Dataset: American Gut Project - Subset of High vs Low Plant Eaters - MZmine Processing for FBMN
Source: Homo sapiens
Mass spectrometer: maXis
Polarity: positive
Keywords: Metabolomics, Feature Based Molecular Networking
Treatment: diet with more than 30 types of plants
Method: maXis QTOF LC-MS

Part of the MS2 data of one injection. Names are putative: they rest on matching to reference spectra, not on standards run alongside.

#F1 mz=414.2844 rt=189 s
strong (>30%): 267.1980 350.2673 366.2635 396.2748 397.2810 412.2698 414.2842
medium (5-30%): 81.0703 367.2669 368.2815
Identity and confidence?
Ion formula probably C22H40NO6+.
Assigned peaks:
m/z 81.0703 C6H9+
m/z 267.1980 C19H25N+•
m/z 350.2673 C21H36NO3+ (loss of CH2O2 + H2O)
m/z 366.2635 C21H36NO4+ (loss of CH4O2)
m/z 396.2748 C22H38NO5+ (loss of H2O)
m/z 414.2842 C22H40NO6+ precursor

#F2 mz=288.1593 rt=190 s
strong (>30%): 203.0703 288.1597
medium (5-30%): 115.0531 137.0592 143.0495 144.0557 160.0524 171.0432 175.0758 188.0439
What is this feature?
Composition C17H22NO3+; not identified further. Likely class: Phenols.
Assigned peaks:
m/z 115.0531 C9H7+ (loss of C8H15NO3)
m/z 137.0592 C8H9O2+ (loss of C9H13NO)
m/z 143.0495 C10H7O+ (loss of C7H15NO2)
m/z 160.0524 C10H8O2+•
m/z 171.0432 C11H7O2+ (loss of C6H15NO)
m/z 175.0758 C11H11O2+ (loss of C6H11NO)
m/z 203.0703 C12H11O3+ (loss of C5H11N)
m/z 288.1597 C17H22NO3+ precursor

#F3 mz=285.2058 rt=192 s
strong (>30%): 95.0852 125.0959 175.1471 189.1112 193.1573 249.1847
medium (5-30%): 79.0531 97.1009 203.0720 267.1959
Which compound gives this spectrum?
Composition C16H29O4+; not identified further.
Assigned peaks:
m/z 79.0531 C6H7+
m/z 95.0852 C7H11+ (loss of C9H18O4)
m/z 97.1009 C7H13+ (loss of C9H16O4)
m/z 125.0959 C8H13O+ (loss of C8H16O3)
m/z 175.1471 C13H19+ (loss of C3H10O4)
m/z 189.1112 C9H17O4+ (loss of C7H12)
m/z 193.1573 C13H21O+ (loss of C3H8O3)
m/z 249.1847 C16H25O2+ (loss of 2 H2O)
m/z 267.1959 C16H27O3+ (loss of H2O)

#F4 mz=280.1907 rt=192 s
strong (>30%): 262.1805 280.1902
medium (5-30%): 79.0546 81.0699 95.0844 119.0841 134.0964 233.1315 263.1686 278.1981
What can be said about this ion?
Composition C16H26NO3+; not identified further.
Assigned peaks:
m/z 79.0546 C6H7+
m/z 81.0699 C6H9+ (loss of C10H17NO3)
m/z 95.0844 C7H11+ (loss of C9H15NO3)
m/z 134.0964 C9H12N+ (loss of C7H14O3)
m/z 262.1805 C16H24NO2+ (loss of H2O)
m/z 280.1902 C16H26NO3+ precursor

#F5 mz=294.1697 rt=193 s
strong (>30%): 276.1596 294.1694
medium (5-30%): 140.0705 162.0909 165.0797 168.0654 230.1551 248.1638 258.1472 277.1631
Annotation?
Composition C16H24NO4+; not identified further.
Assigned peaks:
m/z 140.0705 C7H10NO2+ (loss of C9H14O2)
m/z 162.0909 C10H12NO+ (loss of C6H12O3)
m/z 168.0654 C8H10NO3+ (loss of C8H14O)
m/z 248.1638 C15H22NO2+ (loss of CH2O2)
m/z 258.1472 C16H20NO2+ (loss of 2 H2O)
m/z 276.1596 C16H22NO3+ (loss of H2O)
m/z 294.1694 C16H24NO4+ precursor

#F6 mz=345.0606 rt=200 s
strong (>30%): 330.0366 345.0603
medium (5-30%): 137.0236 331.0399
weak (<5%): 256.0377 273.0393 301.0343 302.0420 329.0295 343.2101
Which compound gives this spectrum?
Likely formula C17H12O8 ([M+H]+, ion C17H13O8+). Likely class: Flavonoids.
Structure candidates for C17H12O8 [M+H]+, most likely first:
5,3',4'-Trihydroxy-3-methoxy-6,7-methylenedioxyflavone, COc1c(-c2ccc(O)c(O)c2)oc2cc3c(c(O)c2c1=O)OCO3: 48%
Wharangin, COc1c(-c2ccc(O)c(O)c2)oc2c3c(cc(O)c2c1=O)OCO3: 6%
not listed: 46%
Assigned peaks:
m/z 137.0236 C7H5O3+
m/z 273.0393 C14H9O6+ (loss of C3H4O2)
m/z 301.0343 C15H9O7+ (loss of C2H4O)
m/z 302.0420 C15H10O7+•
m/z 329.0295 C16H9O8+ (loss of CH4)
m/z 330.0366 C16H10O8+•
m/z 345.0603 C17H13O8+ precursor

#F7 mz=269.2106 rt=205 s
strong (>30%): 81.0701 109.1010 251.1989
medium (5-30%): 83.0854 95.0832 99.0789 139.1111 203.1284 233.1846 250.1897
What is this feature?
Composition C16H29O3+; not identified further.
Assigned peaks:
m/z 81.0701 C6H9+ (loss of C10H20O3)
m/z 83.0854 C6H11+ (loss of C10H18O3)
m/z 109.1010 C8H13+ (loss of C8H16O3)
m/z 139.1111 C9H15O+ (loss of C7H14O2)
m/z 251.1989 C16H27O2+ (loss of H2O)

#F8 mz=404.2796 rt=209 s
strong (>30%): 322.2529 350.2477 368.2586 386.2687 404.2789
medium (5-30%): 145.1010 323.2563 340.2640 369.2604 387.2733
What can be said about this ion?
Composition C24H38NO4+; not identified further. Likely class: Steroids and steroid derivatives.
Assigned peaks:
m/z 145.1010 C11H13+
m/z 322.2529 C23H32N+ (loss of CH6O4)
m/z 340.2640 C23H34NO+ (loss of CH2O2 + H2O)
m/z 350.2477 C24H32NO+ (loss of 3 H2O)
m/z 368.2586 C24H34NO2+ (loss of 2 H2O)
m/z 386.2687 C24H36NO3+ (loss of H2O)
m/z 404.2789 C24H38NO4+ precursor

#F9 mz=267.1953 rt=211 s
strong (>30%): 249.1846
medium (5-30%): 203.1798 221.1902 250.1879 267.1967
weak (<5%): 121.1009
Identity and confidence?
Composition C16H27O3+; not identified further.
Assigned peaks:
m/z 203.1798 C15H23+ (loss of CH2O2 + H2O)
m/z 221.1902 C15H25O+ (loss of CH2O2)
m/z 249.1846 C16H25O2+ (loss of H2O)
m/z 267.1967 C16H27O3+ precursor

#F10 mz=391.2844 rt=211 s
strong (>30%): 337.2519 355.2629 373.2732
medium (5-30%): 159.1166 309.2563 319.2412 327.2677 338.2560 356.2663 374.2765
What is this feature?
Composition C24H39O4+; not identified further. Likely class: Steroids and steroid derivatives.
Assigned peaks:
m/z 159.1166 C12H15+
m/z 309.2563 C23H33+ (loss of CH6O4)
m/z 319.2412 C24H31+ (loss of H8O4)
m/z 327.2677 C23H35O+ (loss of CH2O2 + H2O)
m/z 337.2519 C24H33O+ (loss of 3 H2O)
m/z 355.2629 C24H35O2+ (loss of 2 H2O)
m/z 373.2732 C24H37O3+ (loss of H2O)

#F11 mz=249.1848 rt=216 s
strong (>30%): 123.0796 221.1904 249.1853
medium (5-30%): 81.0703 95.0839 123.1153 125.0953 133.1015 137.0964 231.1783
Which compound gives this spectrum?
Composition C16H25O2+; not identified further.
Assigned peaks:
m/z 81.0703 C6H9+ (loss of C10H16O2)
m/z 123.0796 C8H11O+ (loss of C8H14O)
m/z 125.0953 C8H13O+ (loss of C8H12O)
m/z 133.1015 C10H13+ (loss of C6H12O2)
m/z 137.0964 C9H13O+ (loss of C7H12O)
m/z 221.1904 C15H25O+ (loss of CO)
m/z 249.1853 C16H25O2+ precursor

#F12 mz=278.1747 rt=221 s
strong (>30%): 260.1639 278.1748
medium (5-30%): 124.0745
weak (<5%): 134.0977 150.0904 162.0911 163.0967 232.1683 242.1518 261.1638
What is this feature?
Likely formula C16H23NO3 ([M+H]+, ion C16H24NO3+).
Assigned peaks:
m/z 124.0745 C7H10NO+ (loss of C9H14O2)
m/z 150.0904 C9H12NO+ (loss of C7H12O2)
m/z 162.0911 C10H12NO+ (loss of C6H12O2)
m/z 232.1683 C15H22NO+ (loss of CH2O2)
m/z 260.1639 C16H22NO2+ (loss of H2O)
m/z 278.1748 C16H24NO3+ precursor

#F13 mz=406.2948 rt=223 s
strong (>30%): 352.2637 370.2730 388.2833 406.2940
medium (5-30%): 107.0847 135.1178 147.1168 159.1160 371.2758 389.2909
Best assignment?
Composition C24H40NO4+; not identified further. Likely class: Steroids and steroid derivatives.
Assigned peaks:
m/z 107.0847 C8H11+
m/z 147.1168 C11H15+
m/z 159.1160 C12H15+
m/z 352.2637 C24H34NO+ (loss of 3 H2O)
m/z 370.2730 C24H36NO2+ (loss of 2 H2O)
m/z 388.2833 C24H38NO3+ (loss of H2O)
m/z 389.2909 C24H39NO3+•
m/z 406.2940 C24H40NO4+ precursor

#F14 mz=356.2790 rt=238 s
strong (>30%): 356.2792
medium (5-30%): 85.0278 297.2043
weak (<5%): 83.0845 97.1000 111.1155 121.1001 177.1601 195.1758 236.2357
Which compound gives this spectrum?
acylcarnitine; CAR 13:1; C20H37NO4; [M+H]+.
Assigned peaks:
m/z 83.0845 C6H11+
m/z 85.0278 C4H5O2+
m/z 97.1000 C7H13+
m/z 111.1155 C8H15+
m/z 121.1001 C9H13+
m/z 236.2357 C16H30N+ (loss of C4H8O4)
m/z 297.2043 C17H29O4+ (loss of C3H9N)
m/z 356.2792 C20H38NO4+ precursor

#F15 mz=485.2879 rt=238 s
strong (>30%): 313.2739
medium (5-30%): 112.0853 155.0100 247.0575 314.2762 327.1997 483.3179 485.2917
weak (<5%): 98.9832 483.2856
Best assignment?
C22H45O9P, [M+H]+: LPG 16:0 or an isomer (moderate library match). Belongs to lysophosphatidylglycerol.
Assigned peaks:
m/z 155.0100 C3H8O5P+
m/z 247.0575 C6H16O8P+
m/z 313.2739 C19H37O3+ (loss of C3H9O6P)
m/z 485.2917 C22H46O9P+ precursor

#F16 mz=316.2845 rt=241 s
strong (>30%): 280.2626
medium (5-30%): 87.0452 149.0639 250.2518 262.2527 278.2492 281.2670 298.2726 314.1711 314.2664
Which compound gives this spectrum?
Composition C18H38NO3+; not identified further.
Structure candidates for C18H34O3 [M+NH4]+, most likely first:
FA 18:1+1O, CCCCCCCCC1OC1CCCCCCCC(=O)O: 26%
not listed: 74%
Assigned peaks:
m/z 250.2518 C17H32N+ (loss of CH6O3)
m/z 262.2527 C18H32N+ (loss of 3 H2O)
m/z 280.2626 C18H34NO+ (loss of 2 H2O)
m/z 298.2726 C18H36NO2+ (loss of H2O)

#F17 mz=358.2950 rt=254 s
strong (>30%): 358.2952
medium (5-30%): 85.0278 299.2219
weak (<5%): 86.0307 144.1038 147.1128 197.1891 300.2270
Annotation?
Composition C20H40NO4+; not identified further. Likely class: Fatty Acyls.
Assigned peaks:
m/z 85.0278 C4H5O2+
m/z 197.1891 C13H25O+ (loss of C7H15NO3)
m/z 299.2219 C17H31O4+ (loss of C3H9N)
m/z 358.2952 C20H40NO4+ precursor

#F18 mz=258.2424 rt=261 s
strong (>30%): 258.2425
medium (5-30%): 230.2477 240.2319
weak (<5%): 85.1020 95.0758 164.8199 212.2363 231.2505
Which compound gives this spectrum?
Likely formula C15H31NO2 ([M+H]+, ion C15H32NO2+).
Assigned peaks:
m/z 212.2363 C14H30N+ (loss of CH2O2)
m/z 230.2477 C14H32NO+ (loss of CO)
m/z 240.2319 C15H30NO+ (loss of H2O)
m/z 258.2425 C15H32NO2+ precursor

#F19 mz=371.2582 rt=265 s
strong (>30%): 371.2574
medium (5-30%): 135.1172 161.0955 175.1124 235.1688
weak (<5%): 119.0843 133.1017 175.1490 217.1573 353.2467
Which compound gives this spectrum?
[M+H]+ of C24H34O3; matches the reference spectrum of CC(CCC(=O)O)C1CCC2C3=CC=C4CC(=O)CCC4(C)C3CCC21C.
Assigned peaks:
m/z 119.0843 C9H11+
m/z 133.1017 C10H13+
m/z 135.1172 C10H15+
m/z 161.0955 C11H13O+
m/z 217.1573 C15H21O+ (loss of C9H14O2)
m/z 235.1688 C15H23O2+ (loss of C9H12O)
m/z 353.2467 C24H33O2+ (loss of H2O)
m/z 371.2574 C24H35O3+ precursor

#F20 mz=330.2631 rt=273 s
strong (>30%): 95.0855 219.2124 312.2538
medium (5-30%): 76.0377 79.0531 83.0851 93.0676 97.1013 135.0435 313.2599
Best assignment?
Composition C18H36NO4+; not identified further.
Structure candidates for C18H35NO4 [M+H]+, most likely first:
3-hydroxyhexadecanoyl glycine, CCCCCCCCCCCCCC(O)CC(=O)NCC(=O)O: 21%
not listed: 79%
Assigned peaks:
m/z 79.0531 C6H7+
m/z 83.0851 C6H11+
m/z 95.0855 C7H11+
m/z 97.1013 C7H13+
m/z 135.0435 C8H7O2+ (loss of C10H29NO2)
m/z 312.2538 C18H34NO3+ (loss of H2O)

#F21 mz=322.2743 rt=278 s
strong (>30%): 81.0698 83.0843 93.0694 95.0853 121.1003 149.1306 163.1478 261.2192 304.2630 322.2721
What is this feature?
Composition C20H36NO2+; not identified further.
Structure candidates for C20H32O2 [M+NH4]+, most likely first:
Copalic acid, C=C1CCC2C(C)(C)CCCC2(C)C1CCC(C)=CC(=O)O: 26%
C=C1CCC2C(C)(C)CCCC2(C)C1CCC(C)=COC=O: 6%
not listed: 68%
Assigned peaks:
m/z 81.0698 C6H9+
m/z 83.0843 C6H11+
m/z 93.0694 C7H9+
m/z 95.0853 C7H11+
m/z 121.1003 C9H13+
m/z 163.1478 C12H19+ (loss of C8H17NO2)
m/z 304.2630 C20H34NO+ (loss of H2O)
m/z 322.2721 C20H36NO2+ precursor

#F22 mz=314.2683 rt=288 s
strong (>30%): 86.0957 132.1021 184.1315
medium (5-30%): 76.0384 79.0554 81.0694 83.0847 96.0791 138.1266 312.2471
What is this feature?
Likely formula C18H35NO3 ([M+H]+, ion C18H36NO3+). Likely class: Carboxylic acids and derivatives.
Structure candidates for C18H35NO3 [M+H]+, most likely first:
2-(dodecanoylamino)-4-methylpentanoic acid, CCCCCCCCCCCC(=O)NC(CC(C)C)C(=O)O: 20%
2-(dodecanoylamino)-3-methylpentanoic acid, CCCCCCCCCCCC(=O)NC(C(=O)O)C(C)CC: 5%
not listed: 75%
Assigned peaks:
m/z 76.0384 C2H6NO2+
m/z 81.0694 C6H9+
m/z 83.0847 C6H11+
m/z 86.0957 C5H12N+
m/z 132.1021 C6H14NO2+ (loss of C12H22O)
m/z 138.1266 C9H16N+ (loss of C9H20O3)

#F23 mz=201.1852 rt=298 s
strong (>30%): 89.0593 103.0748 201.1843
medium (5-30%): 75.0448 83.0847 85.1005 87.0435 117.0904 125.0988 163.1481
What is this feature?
Likely formula C12H24O2 ([M+H]+, ion C12H25O2+).
Structure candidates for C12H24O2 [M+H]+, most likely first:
Dodecanoic acid, CCCCCCCCCCCC(=O)O: 30%
Decyl acetate, CCCCCCCCCCOC(C)=O: 7%
not listed: 63%
Assigned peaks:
m/z 75.0448 C3H7O2+ (loss of C9H18)
m/z 83.0847 C6H11+ (loss of C6H14O2)
m/z 85.1005 C6H13+ (loss of C6H12O2)
m/z 87.0435 C4H7O2+ (loss of C8H18)
m/z 103.0748 C5H11O2+ (loss of C7H14)
m/z 117.0904 C6H13O2+ (loss of C6H12)
m/z 201.1843 C12H25O2+ precursor

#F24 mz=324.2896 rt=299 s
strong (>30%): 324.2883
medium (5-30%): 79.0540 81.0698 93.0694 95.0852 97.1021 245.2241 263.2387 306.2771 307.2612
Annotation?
Composition C20H38NO2+; not identified further.
Assigned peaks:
m/z 79.0540 C6H7+
m/z 81.0698 C6H9+
m/z 93.0694 C7H9+
m/z 95.0852 C7H11+
m/z 306.2771 C20H36NO+ (loss of H2O)
m/z 307.2612 C20H35O2+ (loss of NH3)
m/z 324.2883 C20H38NO2+ precursor

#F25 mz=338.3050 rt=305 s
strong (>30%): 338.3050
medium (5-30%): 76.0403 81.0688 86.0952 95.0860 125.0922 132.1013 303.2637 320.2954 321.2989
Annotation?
Composition C21H40NO2+; not identified further.
Assigned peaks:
m/z 81.0688 C6H9+
m/z 86.0952 C5H12N+
m/z 95.0860 C7H11+
m/z 132.1013 C6H14NO2+
m/z 320.2954 C21H38NO+ (loss of H2O)
m/z 338.3050 C21H40NO2+ precursor

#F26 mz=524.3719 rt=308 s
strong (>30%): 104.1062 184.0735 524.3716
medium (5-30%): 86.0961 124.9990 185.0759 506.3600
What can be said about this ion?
Lipid: LPC 18:0 (C26H54NO7P, [M+H]+).
Assigned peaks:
m/z 86.0961 C5H12N+
m/z 104.1062 C5H14NO+
m/z 124.9990 C2H6O4P+
m/z 184.0735 C5H15NO4P+
m/z 506.3600 C26H53NO6P+ (loss of H2O)

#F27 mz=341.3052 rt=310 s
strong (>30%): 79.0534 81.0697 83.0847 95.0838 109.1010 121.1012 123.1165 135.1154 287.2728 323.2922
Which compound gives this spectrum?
Likely formula C21H40O3 ([M+H]+, ion C21H41O3+).
Structure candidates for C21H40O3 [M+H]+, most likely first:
henicosa-12,15-diene-1,2,4-triol, CCCCCC=CCC=CCCCCCCCC(O)CC(O)CO: 27%
henicosa-12,15-diene-1,2,3-triol, CCCCCC=CCC=CCCCCCCCCC(O)C(O)CO: 5%
not listed: 68%
Assigned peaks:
m/z 79.0534 C6H7+
m/z 81.0697 C6H9+
m/z 83.0847 C6H11+
m/z 109.1010 C8H13+
m/z 121.1012 C9H13+
m/z 123.1165 C9H15+
m/z 287.2728 C21H35+ (loss of 3 H2O)
m/z 323.2922 C21H39O2+ (loss of H2O)

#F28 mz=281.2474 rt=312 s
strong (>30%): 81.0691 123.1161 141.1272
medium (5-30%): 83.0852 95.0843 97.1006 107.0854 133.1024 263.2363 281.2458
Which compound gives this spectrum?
Composition C18H33O2+; not identified further.
Assigned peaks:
m/z 81.0691 C6H9+
m/z 83.0852 C6H11+ (loss of C12H22O2)
m/z 97.1006 C7H13+ (loss of C11H20O2)
m/z 107.0854 C8H11+ (loss of C10H22O2)
m/z 123.1161 C9H15+ (loss of C9H18O2)
m/z 141.1272 C9H17O+ (loss of C9H16O)
m/z 263.2363 C18H31O+ (loss of H2O)
m/z 281.2458 C18H33O2+ precursor

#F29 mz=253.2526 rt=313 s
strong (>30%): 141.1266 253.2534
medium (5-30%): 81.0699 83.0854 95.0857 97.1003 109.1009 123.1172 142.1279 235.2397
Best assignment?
Composition C17H33O+; not identified further.
Assigned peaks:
m/z 81.0699 C6H9+ (loss of C11H24O)
m/z 83.0854 C6H11+ (loss of C11H22O)
m/z 95.0857 C7H11+ (loss of C10H22O)
m/z 97.1003 C7H13+ (loss of C10H20O)
m/z 109.1009 C8H13+ (loss of C9H20O)
m/z 123.1172 C9H15+ (loss of C8H18O)
m/z 141.1266 C9H17O+ (loss of C8H16)
m/z 253.2534 C17H33O+ precursor

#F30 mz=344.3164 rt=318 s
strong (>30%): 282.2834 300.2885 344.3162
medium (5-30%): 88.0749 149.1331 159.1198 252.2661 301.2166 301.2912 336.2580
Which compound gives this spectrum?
Composition C20H42NO3+; not identified further.
Assigned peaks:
m/z 88.0749 C4H10NO+
m/z 300.2885 C18H38NO2+ (loss of C2H4O)
m/z 344.3162 C20H42NO3+ precursor
